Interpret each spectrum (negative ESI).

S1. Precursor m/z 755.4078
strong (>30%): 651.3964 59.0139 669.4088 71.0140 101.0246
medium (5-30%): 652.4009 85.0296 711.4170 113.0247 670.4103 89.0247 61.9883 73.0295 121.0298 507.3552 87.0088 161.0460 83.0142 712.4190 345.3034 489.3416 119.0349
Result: The ion is C35H63O17-. Confidence 0.93. Energy setting: 27.5.
Fragment ions: m/z 59.0139 C2H3O2-; m/z 71.0140 C3H3O2-; m/z 73.0295 C3H5O2-; m/z 83.0142 C4H3O2-; m/z 85.0296 C4H5O2-; m/z 87.0088 C3H3O3-; m/z 89.0247 C3H5O3-; m/z 101.0246 C4H5O3-; m/z 113.0247 C5H5O3-; m/z 119.0349 C4H7O4-; m/z 121.0298 C7H5O2-; m/z 161.0460 C6H9O5-; m/z 507.3552 C26H51O9-; m/z 651.3964 C32H59O13-; m/z 669.4088 C32H61O14- (C3H2O3 lost); m/z 711.4170 C34H63O15- (CO2 lost)

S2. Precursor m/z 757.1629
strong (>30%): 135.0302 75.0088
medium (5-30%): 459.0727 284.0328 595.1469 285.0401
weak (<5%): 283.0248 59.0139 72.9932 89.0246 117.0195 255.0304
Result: Unassigned. Energy setting: 27.5.

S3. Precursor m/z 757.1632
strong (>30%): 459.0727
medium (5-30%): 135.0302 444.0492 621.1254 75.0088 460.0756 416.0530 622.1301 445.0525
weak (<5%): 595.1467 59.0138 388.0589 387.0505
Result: Unassigned. Energy setting: 27.5.

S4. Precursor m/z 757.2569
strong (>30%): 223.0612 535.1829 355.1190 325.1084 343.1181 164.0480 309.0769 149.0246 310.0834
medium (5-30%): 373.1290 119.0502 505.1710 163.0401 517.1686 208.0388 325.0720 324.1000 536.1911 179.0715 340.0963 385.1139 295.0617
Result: C34H45O19-; most likely C32H42O17 as [M+CH3COO]-. No structure assigned. Confidence 0.98. Energy setting: 27.5.
Chance of each structure for C32H42O17 [M+CH3COO]-: COc1cc(C2Oc3c(O)cc(C=CCOC4OC(CO)C(O)C(O)C4O)cc3C2CO)cc(OC)c1OC1OC(CO)C(O)C(O)C1O (in silico): 11%; other: 89%
Fragment ions: m/z 119.0502 C8H7O-; m/z 149.0246 C8H5O3-; m/z 163.0401 C9H7O3-; m/z 164.0480 C9H8O3-•; m/z 179.0715 C10H11O3-; m/z 208.0388 C10H8O5-•; m/z 223.0612 C11H11O5-; m/z 295.0617 C17H11O5-; m/z 309.0769 C18H13O5-; m/z 325.0720 C18H13O6-; m/z 325.1084 C19H17O5-; m/z 340.0963 C19H16O6-•; m/z 355.1190 C20H19O6-; m/z 373.1290 C20H21O7-; m/z 385.1139 C17H21O10-; m/z 535.1829 C26H31O12-; m/z 536.1911 C26H32O12-•

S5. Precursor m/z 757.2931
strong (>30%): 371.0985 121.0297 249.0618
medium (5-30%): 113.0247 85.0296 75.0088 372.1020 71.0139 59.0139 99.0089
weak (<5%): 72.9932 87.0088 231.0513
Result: Best ion formula, uncertain: C35H49O18-. Confidence 0.64. Energy setting: 27.5.
Fragment ions: m/z 59.0139 C2H3O2-; m/z 71.0139 C3H3O2-; m/z 72.9932 C2HO3-; m/z 75.0088 C2H3O3-; m/z 85.0296 C4H5O2-; m/z 99.0089 C4H3O3-; m/z 113.0247 C5H5O3-; m/z 121.0297 C7H5O2-; m/z 249.0618 C9H13O8-; m/z 371.0985 C16H19O10-

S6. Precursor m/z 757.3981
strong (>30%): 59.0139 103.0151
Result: No annotation. Energy setting: 27.5.

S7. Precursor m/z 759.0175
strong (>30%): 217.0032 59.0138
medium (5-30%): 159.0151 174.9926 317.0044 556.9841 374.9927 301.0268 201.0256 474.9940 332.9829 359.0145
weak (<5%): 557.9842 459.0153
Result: No confident match or formula. Energy setting: 27.5.

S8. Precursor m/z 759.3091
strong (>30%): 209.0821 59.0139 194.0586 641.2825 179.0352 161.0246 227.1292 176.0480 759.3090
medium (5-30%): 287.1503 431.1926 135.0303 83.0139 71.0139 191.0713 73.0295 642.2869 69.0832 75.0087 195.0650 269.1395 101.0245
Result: Best ion formula, uncertain: C35H51O18-. Confidence 0.76. Energy setting: 27.5.
Fragment ions: m/z 59.0139 C2H3O2-; m/z 71.0139 C3H3O2-; m/z 73.0295 C3H5O2-; m/z 75.0087 C2H3O3-; m/z 83.0139 C4H3O2-; m/z 101.0245 C4H5O3-; m/z 135.0303 C4H7O5-; m/z 161.0246 C9H5O3-; m/z 176.0480 C10H8O3-•; m/z 179.0352 C9H7O4-; m/z 191.0713 C11H11O3-; m/z 194.0586 C10H10O4-•; m/z 209.0821 C11H13O4-; m/z 227.1292 C12H19O4-; m/z 269.1395 C14H21O5-; m/z 287.1503 C14H23O6-; m/z 431.1926 C20H31O10-; m/z 641.2825 C31H45O14-; m/z 759.3090 precursor

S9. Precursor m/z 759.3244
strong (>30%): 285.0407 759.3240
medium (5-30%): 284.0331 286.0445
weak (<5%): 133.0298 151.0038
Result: No confident match or formula. Energy setting: 27.5.

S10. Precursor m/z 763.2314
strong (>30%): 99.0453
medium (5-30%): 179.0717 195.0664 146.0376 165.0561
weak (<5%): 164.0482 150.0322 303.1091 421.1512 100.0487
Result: No confident match or formula. Energy setting: 27.5.

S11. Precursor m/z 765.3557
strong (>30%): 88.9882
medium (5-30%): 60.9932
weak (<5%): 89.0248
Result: No confident match or formula. Energy setting: 27.5.

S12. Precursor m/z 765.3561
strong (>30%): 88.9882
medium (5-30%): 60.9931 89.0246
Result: Not annotated. Energy setting: 27.5.

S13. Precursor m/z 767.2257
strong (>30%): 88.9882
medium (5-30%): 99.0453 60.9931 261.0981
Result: No confident match or formula. Energy setting: 27.5.

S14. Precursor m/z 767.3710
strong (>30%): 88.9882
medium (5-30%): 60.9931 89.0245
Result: No confident match or formula. Energy setting: 27.5.

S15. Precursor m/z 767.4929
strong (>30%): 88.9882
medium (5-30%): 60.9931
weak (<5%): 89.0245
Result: Not annotated. Energy setting: 27.5.

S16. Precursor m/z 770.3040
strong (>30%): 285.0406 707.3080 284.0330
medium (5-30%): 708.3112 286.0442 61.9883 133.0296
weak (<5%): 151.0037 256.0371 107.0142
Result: No confident match or formula. Energy setting: 27.5.

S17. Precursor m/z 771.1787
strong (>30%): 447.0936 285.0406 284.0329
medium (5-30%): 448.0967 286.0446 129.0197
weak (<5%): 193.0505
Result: C36H35O19-; most likely C36H36O19 as [M-H]-. No structure assigned. Class: Flavonoids. Confidence 0.94. Energy setting: 27.5.
Fragment ions: m/z 129.0197 C5H5O4-; m/z 193.0505 C10H9O4-; m/z 284.0329 C15H8O6-•; m/z 285.0406 C15H9O6-; m/z 447.0936 C21H19O11-

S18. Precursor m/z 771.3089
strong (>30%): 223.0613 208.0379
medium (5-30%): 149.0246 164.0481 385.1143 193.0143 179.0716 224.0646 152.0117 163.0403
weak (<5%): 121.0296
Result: The ion is C36H51O18-. Confidence 0.93. Energy setting: 27.5.
Fragment ions: m/z 149.0246 C8H5O3-; m/z 163.0403 C9H7O3-; m/z 164.0481 C9H8O3-•; m/z 179.0716 C10H11O3-; m/z 193.0143 C9H5O5-; m/z 208.0379 C10H8O5-•; m/z 223.0613 C11H11O5-; m/z 385.1143 C17H21O10-

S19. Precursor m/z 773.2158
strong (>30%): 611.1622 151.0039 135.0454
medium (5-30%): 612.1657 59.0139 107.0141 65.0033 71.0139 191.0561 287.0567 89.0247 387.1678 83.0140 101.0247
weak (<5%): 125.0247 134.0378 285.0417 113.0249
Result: C33H41O21-; most likely C33H42O21 as [M-H]-. No structure assigned. Class: Flavonoids. Confidence 1.00. Energy setting: 27.5.
Fragment ions: m/z 59.0139 C2H3O2-; m/z 65.0033 C4HO-; m/z 71.0139 C3H3O2-; m/z 83.0140 C4H3O2-; m/z 89.0247 C3H5O3-; m/z 101.0247 C4H5O3-; m/z 125.0247 C6H5O3-; m/z 135.0454 C8H7O2-; m/z 191.0561 C7H11O6-; m/z 287.0567 C15H11O6-; m/z 387.1678 C18H27O9-; m/z 611.1622 C27H31O16-

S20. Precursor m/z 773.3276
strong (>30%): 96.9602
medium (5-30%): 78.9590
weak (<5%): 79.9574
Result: Unassigned. Energy setting: 27.5.

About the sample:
Study organism: Platycodon grandiflorus
Mass spectrometer: Q Exactive
Study: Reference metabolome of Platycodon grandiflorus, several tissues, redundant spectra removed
